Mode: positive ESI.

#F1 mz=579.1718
87.0446 : 5 "C4H7O2+"
97.0290 : 7 "C5H5O2+"
115.0397 : 5 "C5H7O3+"
285.0749 : 11 "C16H13O5+"
297.0762 : 15 "C17H13O5+"
327.0862 : 100 "C18H15O6+"
351.0857 : 13 "C20H15O6+"
411.1076 : 9 "C22H19O8+ loss of C5H12O6"
429.1197 : 11 "C22H21O9+ loss of C5H10O5"
447.1288 : 82 "C22H23O10+ loss of C5H8O4"
Assignment: Level 3: related to the [M+H]+ ion of a known compound, O=c1c(-c2ccc(O)cc2)coc2c(C3OC(CO)C(O)C(OC4OCC(O)C(O)C4O)C3O)c(O)cc(O)c12, with +CH2 (+14.0157 Da). Ion C27H31O14+, neutral C27H30O14. The link is tentative. RT 240 s.

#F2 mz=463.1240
313.0705 : 100 "C17H13O6+ loss of C5H10O5"
343.0811 : 54 "C18H15O7+ loss of C4H8O4"
353.1027 : 12 "C20H17O6+ loss of C2H6O5"
367.0812 : 43 "C20H15O7+ loss of C2H8O4"
379.0816 : 8 "C21H15O7+ loss of CH8O4"
391.0813 : 13 "C22H15O7+ loss of H8O4"
397.0923 : 17 "C21H17O8+ loss of CH6O3"
409.0904 : 23 "C22H17O8+ loss of 3 H2O"
427.1031 : 29 "C22H19O9+ loss of 2 H2O"
463.1232 : 31 "C22H23O11+ (precursor)"
Assignment: The ion is C22H23O11+. Class: Flavonoids. Possibly formed in the source. RT 241 s.

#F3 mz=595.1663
301.0706 : 13 "C16H13O6+"
313.0705 : 21 "C17H13O6+"
343.0812 : 100 "C18H15O7+"
367.0811 : 8 "C20H15O7+"
397.0910 : 5 "C21H17O8+ loss of C6H14O7"
415.1021 : 7
427.1024 : 6 "C22H19O9+ loss of C5H12O6"
433.1128 : 15
445.1121 : 10 "C22H21O10+ loss of C5H10O5"
463.1235 : 83 "C22H23O11+ loss of C5H8O4"
Assignment: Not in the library, but it fragments like Polygalaxanthone III (COc1cc2c(=O)c3c(O)c(C4OC(COC5OCC(O)(CO)C5O)C(O)C(O)C4O)c(O)cc3oc2cc1O) offset by +26.0157 = +C2H2. Formula C27H30O15, [M+H]+. Suggests C2H2 more (two carbons and a double bond). Treat the relationship as a lead only. RT 245 s.

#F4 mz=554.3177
85.0290 : 6 "C4H5O2+"
95.0860 : 3
99.0809 : 4
121.1014 : 7 "C9H13+"
127.0390 : 3
145.0498 : 9 "C6H9O4+"
163.0601 : 4 "C6H11O5+"
177.1639 : 100 "C13H21+"
195.1745 : 24 "C13H23O+"
213.1850 : 34 "C13H25O2+"
Assignment: C25H48NO12+; most likely C25H44O12 as [M+NH4]+. No structure assigned. RT 239 s.

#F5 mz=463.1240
313.0703 : 100 "C17H13O6+ loss of C5H10O5"
339.0862 : 8 "C19H15O6+ loss of C3H8O5"
343.0811 : 53 "C18H15O7+ loss of C4H8O4"
353.1041 : 12 "C20H17O6+ loss of C2H6O5"
367.0813 : 43 "C20H15O7+ loss of C2H8O4"
391.0807 : 13 "C22H15O7+ loss of H8O4"
397.0930 : 20 "C21H17O8+ loss of CH6O3"
409.0914 : 20 "C22H17O8+ loss of 3 H2O"
427.1022 : 23 "C22H19O9+ loss of 2 H2O"
463.1240 : 30 "C22H23O11+ (precursor)"
Assignment: The ion is C22H23O11+. RT 240 s.

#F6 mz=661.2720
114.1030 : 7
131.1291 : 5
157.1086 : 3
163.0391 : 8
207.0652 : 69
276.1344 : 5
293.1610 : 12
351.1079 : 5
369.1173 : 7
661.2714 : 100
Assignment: No confident match or formula. RT 244 s.

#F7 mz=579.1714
115.0392 : 5 "C5H7O3+"
285.0758 : 10 "C16H13O5+"
297.0757 : 21 "C17H13O5+"
327.0863 : 100 "C18H15O6+"
351.0862 : 15 "C20H15O6+"
381.0979 : 5 "C21H17O7+ loss of C6H14O7"
393.0963 : 5
411.1068 : 10 "C22H19O8+ loss of C5H12O6"
429.1178 : 14 "C22H21O9+ loss of C5H10O5"
447.1288 : 75 "C22H23O10+ loss of C5H8O4"
Assignment: C27H31O14+; most likely C27H30O14 as [M+H]+. No structure assigned. RT 244 s.

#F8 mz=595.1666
313.0706 : 100 "C17H13O6+"
337.0696 : 15 "C19H13O6+"
343.0812 : 95 "C18H15O7+"
367.0813 : 77 "C20H15O7+"
379.0821 : 19
397.0918 : 43 "C21H17O8+ loss of C6H14O7"
409.0916 : 42
427.1024 : 42 "C22H19O9+ loss of C5H12O6"
445.1124 : 36 "C22H21O10+ loss of C5H10O5"
463.1241 : 25 "C22H23O11+ loss of C5H8O4"
Assignment: The ion is C27H31O15+. RT 240 s.

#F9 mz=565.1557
325.0721 : 31 "C18H13O6+"
337.0707 : 31 "C19H13O6+"
349.0710 : 26
379.0806 : 69
391.0810 : 52
409.0919 : 100
427.1029 : 84 "C22H19O9+ loss of C4H10O5"
481.1151 : 24 "C25H21O10+ loss of CH8O4"
511.1213 : 55 "C26H23O11+ loss of 3 H2O"
529.1326 : 25 "C26H25O12+ loss of 2 H2O"
Assignment: C26H28O14, seen as [M+H]+. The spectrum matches Isoschaftoside, C1OC(c2c(O)c(C3OC(CO)C(O)C(O)C3O)c3oc(-c4ccc(O)cc4)cc(=O)c3c2O)C(O)C(O)C1O (MSI level 2). Alternative with the same formula: Schaftoside (O=c1cc(-c2ccc(O)cc2)oc2c(C3OCC(O)C(O)C3O)c(O)c(C3OC(CO)C(O)C(O)C3O)c(O)c12). RT 239 s.

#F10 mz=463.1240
313.0706 : 100 "C17H13O6+ loss of C5H10O5"
343.0812 : 50 "C18H15O7+ loss of C4H8O4"
353.1010 : 14 "C20H17O6+ loss of C2H6O5"
367.0809 : 47 "C20H15O7+ loss of C2H8O4"
379.0811 : 9 "C21H15O7+ loss of CH8O4"
391.0817 : 12 "C22H15O7+ loss of H8O4"
397.0925 : 20 "C21H17O8+ loss of CH6O3"
409.0927 : 20 "C22H17O8+ loss of 3 H2O"
427.1019 : 27 "C22H19O9+ loss of 2 H2O"
463.1259 : 18 "C22H23O11+ (precursor)"
Assignment: The ion is C22H23O11+. RT 239 s.

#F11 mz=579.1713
87.0443 : 5 "C4H7O2+"
115.0393 : 4 "C5H7O3+"
285.0760 : 12 "C16H13O5+"
297.0760 : 20 "C17H13O5+"
327.0862 : 100 "C18H15O6+"
351.0856 : 12 "C20H15O6+"
393.0970 : 5
411.1085 : 8 "C22H19O8+ loss of C5H12O6"
429.1177 : 13 "C22H21O9+ loss of C5H10O5"
447.1285 : 77 "C22H23O10+ loss of C5H8O4"
Assignment: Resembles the [M+H]+ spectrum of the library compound (O=c1c(-c2ccc(O)cc2)coc2c(C3OC(CO)C(O)C(OC4OCC(O)C(O)C4O)C3O)c(O)cc(O)c12, m/z 565.1552); the precursor differs by +CH2. Likely C27H30O14, observed as [M+H]+. Likely change: one more CH2 (methylated form or homolog). The formula is firmer than the structure. RT 243 s.

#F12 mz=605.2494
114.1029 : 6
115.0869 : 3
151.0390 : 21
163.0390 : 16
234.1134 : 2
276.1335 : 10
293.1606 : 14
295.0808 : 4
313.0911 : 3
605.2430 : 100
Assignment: No annotation. RT 244 s.

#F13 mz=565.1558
325.0704 : 34 "C18H13O6+"
337.0706 : 26 "C19H13O6+"
349.0706 : 25
379.0811 : 65
391.0811 : 60
409.0917 : 100
427.1025 : 81 "C22H19O9+ loss of C4H10O5"
481.1131 : 28 "C25H21O10+ loss of CH8O4"
511.1232 : 52 "C26H23O11+ loss of 3 H2O"
529.1335 : 21 "C26H25O12+ loss of 2 H2O"
Assignment: Level 2: Isoschaftoside | C26H28O14 | [M+H]+ | c1(C2OC(CO)C(O)C(O)C2O)c(O)c(C2OCC(O)C(O)C2O)c(O)c2c(=O)cc(-c3ccc(O)cc3)oc12 Ambiguous: Schaftoside (O=c1cc(-c2ccc(O)cc2)oc2c(C3OCC(O)C(O)C3O)c(O)c(C3OC(CO)C(O)C(O)C3O)c(O)c12) fits too. RT 237 s.

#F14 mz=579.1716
97.0287 : 4 "C5H5O2+"
115.0391 : 4 "C5H7O3+"
285.0761 : 11 "C16H13O5+"
297.0748 : 16 "C17H13O5+"
327.0861 : 100 "C18H15O6+"
351.0856 : 7 "C20H15O6+"
393.0955 : 5
411.1084 : 8 "C22H19O8+ loss of C5H12O6"
429.1199 : 13 "C22H21O9+ loss of C5H10O5"
447.1285 : 73 "C22H23O10+ loss of C5H8O4"
Assignment: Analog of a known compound (O=c1c(-c2ccc(O)cc2)coc2c(C3OC(CO)C(O)C(OC4OCC(O)C(O)C4O)C3O)c(O)cc(O)c12); mass difference +14.0157, +CH2. Formula C27H30O14, [M+H]+. Reads as one more CH2 (methylated form or homolog). The link is tentative. RT 241 s.

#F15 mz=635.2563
114.1031 : 9 "C5H12N3+"
126.0866 : 3
157.9971 : 3
163.0392 : 16 "C9H7O3+"
181.0495 : 28 "C9H9O4+"
218.0358 : 3
276.1342 : 10 "C14H18N3O3+"
293.1619 : 12 "C14H21N4O3+"
553.7271 : 4
635.2557 : 100 "C29H39N4O12+ (precursor)"
Assignment: C29H39N4O12+; most likely C29H38N4O12 as [M+H]+. No structure assigned. RT 242 s.
Ranked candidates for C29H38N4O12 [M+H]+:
COc1cc(C(=O)OCC2OC(Oc3ccc(C=CC(=O)NCCCCNC(=N)N)cc3O)C(O)C(O)C2O)cc(OC)c1O (in silico), p=13%
none of these, p=87%

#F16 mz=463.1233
313.0703 : 100 "C17H13O6+ loss of C5H10O5"
343.0812 : 38 "C18H15O7+ loss of C4H8O4"
353.1001 : 13
367.0813 : 50 "C20H15O7+ loss of C2H8O4"
391.0803 : 13 "C22H15O7+ loss of H8O4"
397.0917 : 16 "C21H17O8+ loss of CH6O3"
409.0916 : 26 "C22H17O8+ loss of 3 H2O"
427.1031 : 28 "C22H19O9+ loss of 2 H2O"
445.1121 : 8 "C22H21O10+ loss of H2O"
463.1252 : 7 "C22H23O11+ (precursor)"
Assignment: The ion is C22H23O11+. RT 237 s.

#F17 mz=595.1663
313.0692 : 43
343.0811 : 100 "C18H15O7+"
367.0811 : 28 "C20H15O7+"
379.0810 : 18
397.0916 : 15 "C21H17O8+ loss of C6H14O7"
409.0910 : 24
427.1010 : 27 "C22H19O9+ loss of C5H12O6"
433.1130 : 26 "C21H21O10+ loss of C6H10O5"
457.1125 : 21 "C23H21O10+ loss of C4H10O5"
463.1237 : 71 "C22H23O11+ loss of C5H8O4"
Assignment: The ion is C27H31O15+. RT 238 s.

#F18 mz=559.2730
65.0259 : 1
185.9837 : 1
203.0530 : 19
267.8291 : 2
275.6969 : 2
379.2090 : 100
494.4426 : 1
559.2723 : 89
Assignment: No annotation. RT 243 s.

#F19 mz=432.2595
85.0655 : 6 "C5H9O+"
95.0861 : 10 "C7H11+"
123.0806 : 11 "C8H11O+"
135.1171 : 9 "C10H15+"
149.0962 : 11 "C10H13O+"
161.1324 : 9 "C12H17+"
163.1116 : 8 "C11H15O+"
189.1277 : 13 "C13H17O+"
207.1380 : 100 "C13H19O2+"
225.1488 : 8 "C13H21O3+"
Assignment: C21H38NO8+; most likely C21H34O8 as [M+NH4]+. No structure assigned. RT 237 s.

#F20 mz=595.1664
87.0446 : 4 "C4H7O2+"
115.0391 : 4 "C5H7O3+"
301.0706 : 11 "C16H13O6+"
313.0705 : 18 "C17H13O6+"
343.0811 : 100 "C18H15O7+"
367.0811 : 7 "C20H15O7+"
427.1029 : 6 "C22H19O9+ loss of C5H12O6"
433.1123 : 9
445.1128 : 11 "C22H21O10+ loss of C5H10O5"
463.1233 : 88 "C22H23O11+ loss of C5H8O4"
Assignment: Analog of Polygalaxanthone III (COc1cc2c(=O)c3c(O)c(C4OC(COC5OCC(O)(CO)C5O)C(O)C(O)C4O)c(O)cc3oc2cc1O); mass difference +26.0157, +C2H2. That gives C27H30O15 ([M+H]+). Likely change: C2H2 more (two carbons and a double bond). Treat the relationship as a lead only. RT 246 s.

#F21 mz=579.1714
87.0447 : 7 "C4H7O2+"
115.0394 : 7 "C5H7O3+"
285.0751 : 12 "C16H13O5+"
297.0759 : 13 "C17H13O5+"
327.0862 : 100 "C18H15O6+"
351.0852 : 12 "C20H15O6+"
393.0971 : 4
411.1074 : 7 "C22H19O8+ loss of C5H12O6"
429.1154 : 17
447.1283 : 87 "C22H23O10+ loss of C5H8O4"
Assignment: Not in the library, but it fragments like a known compound (O=c1c(-c2ccc(O)cc2)coc2c(C3OC(CO)C(O)C(OC4OCC(O)C(O)C4O)C3O)c(O)cc(O)c12) offset by +14.0157 = +CH2. Likely C27H30O14, observed as [M+H]+. The scaffold is a hypothesis. RT 239 s.

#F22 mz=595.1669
313.0716 : 32 "C17H13O6+"
325.0700 : 16 "C18H13O6+"
343.0810 : 100 "C18H15O7+"
367.0813 : 16 "C20H15O7+"
379.0803 : 13
427.1017 : 24 "C22H19O9+ loss of C5H12O6"
433.1129 : 26
445.1115 : 17 "C22H21O10+ loss of C5H10O5"
457.1126 : 16
463.1234 : 100 "C22H23O11+ loss of C5H8O4"
Assignment: Level 3: related to the [M+H]+ ion of Polygalaxanthone III, COc1cc2c(=O)c3c(O)c(C4OC(COC5OCC(O)(CO)C5O)C(O)C(O)C4O)c(O)cc3oc2cc1O, with +C2H2 (+26.0157 Da). Formula C27H30O15, [M+H]+. The formula is firmer than the structure. RT 237 s.

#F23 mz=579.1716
69.0342 : 5 "C4H5O+"
85.0289 : 3 "C4H5O2+"
285.0754 : 9 "C16H13O5+"
297.0760 : 19 "C17H13O5+"
327.0862 : 100 "C18H15O6+"
351.0865 : 9 "C20H15O6+"
393.0955 : 5
411.1079 : 8 "C22H19O8+ loss of C5H12O6"
429.1172 : 10 "C22H21O9+ loss of C5H10O5"
447.1286 : 77 "C22H23O10+ loss of C5H8O4"
Assignment: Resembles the [M+H]+ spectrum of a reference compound (O=c1c(-c2ccc(O)cc2)coc2c(C3OC(CO)C(O)C(OC4OCC(O)C(O)C4O)C3O)c(O)cc(O)c12, m/z 565.1552); the precursor differs by +CH2. Likely C27H30O14, observed as [M+H]+. Reads as one more CH2 (methylated form or homolog). The scaffold is a hypothesis. RT 241 s.

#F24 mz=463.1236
313.0705 : 100 "C17H13O6+ loss of C5H10O5"
339.0868 : 7 "C19H15O6+ loss of C3H8O5"
343.0811 : 42 "C18H15O7+ loss of C4H8O4"
353.1013 : 11 "C20H17O6+ loss of C2H6O5"
367.0812 : 47 "C20H15O7+ loss of C2H8O4"
391.0815 : 16 "C22H15O7+ loss of H8O4"
397.0923 : 20 "C21H17O8+ loss of CH6O3"
409.0917 : 27 "C22H17O8+ loss of 3 H2O"
427.1022 : 22 "C22H19O9+ loss of 2 H2O"
463.1255 : 10 "C22H23O11+ (precursor)"
Assignment: The ion is C22H23O11+. RT 238 s.

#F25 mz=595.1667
301.0699 : 9 "C16H13O6+"
313.0704 : 30 "C17H13O6+"
337.0715 : 9
343.0811 : 100 "C18H15O7+"
367.0822 : 10 "C20H15O7+"
397.0903 : 11 "C21H17O8+ loss of C6H14O7"
415.1008 : 11
433.1124 : 25
445.1149 : 13 "C22H21O10+ loss of C5H10O5"
463.1235 : 96 "C22H23O11+ loss of C5H8O4"
Assignment: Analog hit: Polygalaxanthone III | COc1cc2c(=O)c3c(O)c(C4OC(COC5OCC(O)(CO)C5O)C(O)C(O)C4O)c(O)cc3oc2cc1O | [M+H]+ | delta +26.0157 | +C2H2. Likely C27H30O15, observed as [M+H]+. Treat the relationship as a lead only. RT 236 s.

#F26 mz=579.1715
87.0445 : 5 "C4H7O2+"
285.0756 : 13 "C16H13O5+"
297.0755 : 23 "C17H13O5+"
327.0862 : 100 "C18H15O6+"
351.0861 : 16 "C20H15O6+"
381.0967 : 6 "C21H17O7+ loss of C6H14O7"
393.0959 : 7
411.1073 : 12 "C22H19O8+ loss of C5H12O6"
429.1182 : 14 "C22H21O9+ loss of C5H10O5"
447.1285 : 78 "C22H23O10+ loss of C5H8O4"
Assignment: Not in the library, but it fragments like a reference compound (O=c1c(-c2ccc(O)cc2)coc2c(C3OC(CO)C(O)C(OC4OCC(O)C(O)C4O)C3O)c(O)cc(O)c12) offset by +14.0157 = +CH2. That gives C27H30O14 ([M+H]+). Suggests one more CH2 (methylated form or homolog). The link is tentative. RT 245 s.

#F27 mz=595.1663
313.0703 : 86 "C17H13O6+"
343.0812 : 100 "C18H15O7+"
367.0817 : 65 "C20H15O7+"
379.0810 : 21
397.0915 : 38 "C21H17O8+ loss of C6H14O7"
409.0912 : 42
427.1025 : 51 "C22H19O9+ loss of C5H12O6"
445.1119 : 33 "C22H21O10+ loss of C5H10O5"
457.1126 : 13 "C23H21O10+ loss of C4H10O5"
463.1242 : 33 "C22H23O11+ loss of C5H8O4"
Assignment: The ion is C27H31O15+. RT 239 s.

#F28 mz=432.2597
89.0602 : 10 "C4H9O2+"
95.0858 : 7 "C7H11+"
113.0599 : 6 "C6H9O2+"
133.0860 : 13 "C6H13O3+"
149.0961 : 8 "C10H13O+"
161.1325 : 7 "C12H17+"
163.1116 : 8 "C11H15O+"
189.1278 : 11 "C13H17O+"
207.1380 : 100 "C13H19O2+"
225.1475 : 9
Assignment: C21H38NO8+; most likely C21H34O8 as [M+NH4]+. No structure assigned. RT 235 s.

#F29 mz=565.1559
325.0705 : 34 "C18H13O6+"
349.0704 : 24
379.0812 : 73
391.0810 : 56
409.0917 : 100
427.1025 : 97 "C22H19O9+ loss of C4H10O5"
481.1133 : 41 "C25H21O10+ loss of CH8O4"
499.1242 : 22 "C25H23O11+ loss of CH6O3"
511.1237 : 54 "C26H23O11+ loss of 3 H2O"
529.1341 : 25 "C26H25O12+ loss of 2 H2O"
Assignment: [M+H]+ of Isoschaftoside (C26H28O14); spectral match. O=c1cc(-c2ccc(O)cc2)oc2c(C3OC(CO)C(O)C(O)C3O)c(O)c(C3OCC(O)C(O)C3O)c(O)c12 Ambiguous: Schaftoside (O=c1cc(-c2ccc(O)cc2)oc2c(C3OCC(O)C(O)C3O)c(O)c(C3OC(CO)C(O)C(O)C3O)c(O)c12) fits too. RT 242 s.

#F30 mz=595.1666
313.0702 : 27 "C17H13O6+"
343.0812 : 100 "C18H15O7+"
367.0808 : 11 "C20H15O7+"
397.0916 : 9 "C21H17O8+ loss of C6H14O7"
409.0913 : 10
415.1014 : 15
427.1021 : 9 "C22H19O9+ loss of C5H12O6"
433.1134 : 21
445.1103 : 11
463.1235 : 71 "C22H23O11+ loss of C5H8O4"
Assignment: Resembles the [M+H]+ spectrum of Polygalaxanthone III (COc1cc2c(=O)c3c(O)c(C4OC(COC5OCC(O)(CO)C5O)C(O)C(O)C4O)c(O)cc3oc2cc1O, m/z 569.1501); the precursor differs by +C2H2. Ion C27H31O15+, neutral C27H30O15. The formula is firmer than the structure. RT 234 s.

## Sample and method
Organism or sample type: Maranta leuconeura
MS platform: Orbitrap Fusion
Material: leaf
Setting: botanical garden, adult live plants
Data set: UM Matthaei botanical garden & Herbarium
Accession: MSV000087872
